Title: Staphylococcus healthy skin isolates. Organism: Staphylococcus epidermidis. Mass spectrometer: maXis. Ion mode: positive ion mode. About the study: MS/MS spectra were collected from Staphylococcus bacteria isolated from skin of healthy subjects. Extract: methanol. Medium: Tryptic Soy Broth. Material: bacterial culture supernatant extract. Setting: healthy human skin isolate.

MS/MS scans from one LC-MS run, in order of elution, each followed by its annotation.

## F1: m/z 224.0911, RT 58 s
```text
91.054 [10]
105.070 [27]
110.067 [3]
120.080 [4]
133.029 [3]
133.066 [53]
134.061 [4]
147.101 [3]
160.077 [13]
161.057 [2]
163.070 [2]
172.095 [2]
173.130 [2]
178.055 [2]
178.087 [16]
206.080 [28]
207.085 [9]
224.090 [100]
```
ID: Likely formula C11H13NO4 ([M+H]+, ion C11H14NO4+). Estimated probability 0.79.
Structure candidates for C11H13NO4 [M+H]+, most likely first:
CC1(C(=O)O)NCCc2cc(O)c(O)cc21, p=0.39
none of these, p=0.61
Assigned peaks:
224.090 C11H14NO4+ precursor
206.080 C11H12NO3+
178.087 C10H12NO2+
160.077 C10H10NO+
134.061 C8H8NO+
133.066 C9H9O+
133.029 C8H5O2+
120.080 C8H10N+
105.070 C8H9+
91.054 C7H7+

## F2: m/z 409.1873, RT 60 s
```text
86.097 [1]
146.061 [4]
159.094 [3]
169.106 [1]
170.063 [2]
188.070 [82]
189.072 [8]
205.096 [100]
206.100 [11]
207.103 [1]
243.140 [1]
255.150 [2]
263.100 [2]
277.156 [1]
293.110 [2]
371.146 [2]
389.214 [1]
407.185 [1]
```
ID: Composition C22H25N4O4+; not identified further. Estimated probability 0.99.
Assigned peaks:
205.096 C11H13N2O2+
188.070 C11H10NO2+

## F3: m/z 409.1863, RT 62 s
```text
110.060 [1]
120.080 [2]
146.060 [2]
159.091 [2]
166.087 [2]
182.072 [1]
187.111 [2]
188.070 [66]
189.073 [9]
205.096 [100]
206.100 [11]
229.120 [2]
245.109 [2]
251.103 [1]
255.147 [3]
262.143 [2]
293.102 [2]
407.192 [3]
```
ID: Composition C22H25N4O4+; not identified further. Likely class: Indoles and derivatives. Estimated probability 0.99.
Assigned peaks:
205.096 C11H13N2O2+
188.070 C11H10NO2+

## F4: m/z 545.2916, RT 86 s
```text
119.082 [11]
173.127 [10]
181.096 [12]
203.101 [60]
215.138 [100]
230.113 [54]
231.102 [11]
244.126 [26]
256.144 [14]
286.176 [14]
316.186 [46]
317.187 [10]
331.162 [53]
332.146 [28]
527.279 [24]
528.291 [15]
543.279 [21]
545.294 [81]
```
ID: Likely formula C23H40N6O9 ([M+H]+, ion C23H41N6O9+). Estimated probability 0.94.
Structure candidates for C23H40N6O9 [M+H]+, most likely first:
CC(C)C(NC(=O)C1CCCN1C(=O)C(NC(=O)C(CCC(N)=O)NC(=O)C(N)C(C)O)C(C)O)C(=O)O (in silico), p=0.11
CCC(C)C(N)C(=O)NC(C(=O)NC(C(=O)NC(CC(N)=O)C(=O)N1CCCC1C(=O)O)C(C)O)C(C)O, p=0.09
none of these, p=0.80
Assigned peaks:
545.294 C23H41N6O9+ precursor
527.279 C23H39N6O8+
332.146 C13H22N3O7+
331.162 C13H23N4O6+
286.176 C13H24N3O4+
256.144 C15H18N3O+
230.113 C9H16N3O4+
215.138 C10H19N2O3+
181.096 C9H13N2O2+
119.082 C4H11N2O2+

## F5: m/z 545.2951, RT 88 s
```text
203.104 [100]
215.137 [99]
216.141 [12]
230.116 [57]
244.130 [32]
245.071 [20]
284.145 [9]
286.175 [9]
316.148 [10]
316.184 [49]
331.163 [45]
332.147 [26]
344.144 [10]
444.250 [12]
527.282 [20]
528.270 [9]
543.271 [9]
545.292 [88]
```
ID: Likely formula C23H40N6O9 ([M+H]+, ion C23H41N6O9+). Estimated probability 0.96.
Structure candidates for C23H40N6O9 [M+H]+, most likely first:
CC(C)C(NC(=O)C1CCCN1C(=O)C(NC(=O)C(CCC(N)=O)NC(=O)C(N)C(C)O)C(C)O)C(=O)O (in silico), p=0.11
CCC(C)C(N)C(=O)NC(C(=O)NC(C(=O)NC(CC(N)=O)C(=O)N1CCCC1C(=O)O)C(C)O)C(C)O, p=0.09
none of these, p=0.80
Assigned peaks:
545.292 C23H41N6O9+ precursor
528.270 C23H38N5O9+
527.282 C23H39N6O8+
332.147 C13H22N3O7+
331.163 C13H23N4O6+
286.175 C13H24N3O4+
244.130 C10H18N3O4+

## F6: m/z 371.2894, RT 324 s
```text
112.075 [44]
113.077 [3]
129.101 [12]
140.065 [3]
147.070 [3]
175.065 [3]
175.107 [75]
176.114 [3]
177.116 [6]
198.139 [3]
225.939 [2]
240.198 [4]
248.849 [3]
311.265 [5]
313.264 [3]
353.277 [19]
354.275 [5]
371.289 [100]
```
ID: Likely formula C20H38N2O4 ([M+H]+, ion C20H39N2O4+). Likely class: Carboxylic acids and derivatives. Estimated probability 0.95.
Structure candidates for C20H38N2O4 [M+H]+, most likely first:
CCCCCCCCCCCCC(=O)NC(CCCNC(C)=O)C(=O)O (in silico), p=0.15
CCCCCCCCCCCCC(=O)NCCCC(NC(C)=O)C(=O)O (in silico), p=0.07
none of these, p=0.78
Assigned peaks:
371.289 C20H39N2O4+ precursor
353.277 C20H37N2O3+
240.198 C14H26NO2+
175.107 C7H15N2O3+
129.101 C6H13N2O+
112.075 C6H10NO+

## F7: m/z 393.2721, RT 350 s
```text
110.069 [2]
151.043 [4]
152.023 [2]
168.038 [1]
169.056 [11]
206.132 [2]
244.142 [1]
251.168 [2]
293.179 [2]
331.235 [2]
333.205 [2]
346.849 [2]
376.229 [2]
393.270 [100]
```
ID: Composition C20H38N2NaO4+; not identified further. Another ion of the same compound would help confirm this. Estimated probability 0.94.
Assigned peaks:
393.270 C20H38N2NaO4+ precursor
333.205 C18H30NaO4+
169.056 C5H10N2NaO3+

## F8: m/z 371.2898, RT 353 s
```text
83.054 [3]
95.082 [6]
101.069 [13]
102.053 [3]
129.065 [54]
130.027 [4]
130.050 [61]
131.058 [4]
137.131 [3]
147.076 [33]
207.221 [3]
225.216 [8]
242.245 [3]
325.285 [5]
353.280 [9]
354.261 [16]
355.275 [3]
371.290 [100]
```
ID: Composition C20H39N2O4+; not identified further. Estimated probability 0.99.
Assigned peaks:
354.261 C20H36NO4+
353.280 C20H37N2O3+
325.285 C19H37N2O2+
242.245 C15H32NO+
147.076 C5H11N2O3+
137.131 C10H17+
130.050 C5H8NO3+
129.065 C5H9N2O2+

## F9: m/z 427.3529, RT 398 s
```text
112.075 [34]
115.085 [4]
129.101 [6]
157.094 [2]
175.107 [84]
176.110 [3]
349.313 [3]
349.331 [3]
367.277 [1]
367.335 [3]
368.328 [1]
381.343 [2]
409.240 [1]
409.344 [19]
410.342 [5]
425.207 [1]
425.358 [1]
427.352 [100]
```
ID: Likely formula C24H46N2O4 ([M+H]+, ion C24H47N2O4+). Estimated probability 0.98.
Structure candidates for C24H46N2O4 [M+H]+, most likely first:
CCCCCCCCCCCCCCCCC(=O)NC(CCCNC(C)=O)C(=O)O (in silico), p=0.16
CCCCCCCCCCCCCCCCC(=O)NCCCC(NC(C)=O)C(=O)O (in silico), p=0.07
none of these, p=0.77
Assigned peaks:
427.352 C24H47N2O4+ precursor
409.344 C24H45N2O3+
175.107 C7H15N2O3+
129.101 C6H13N2O+
115.085 C5H11N2O+
112.075 C6H10NO+
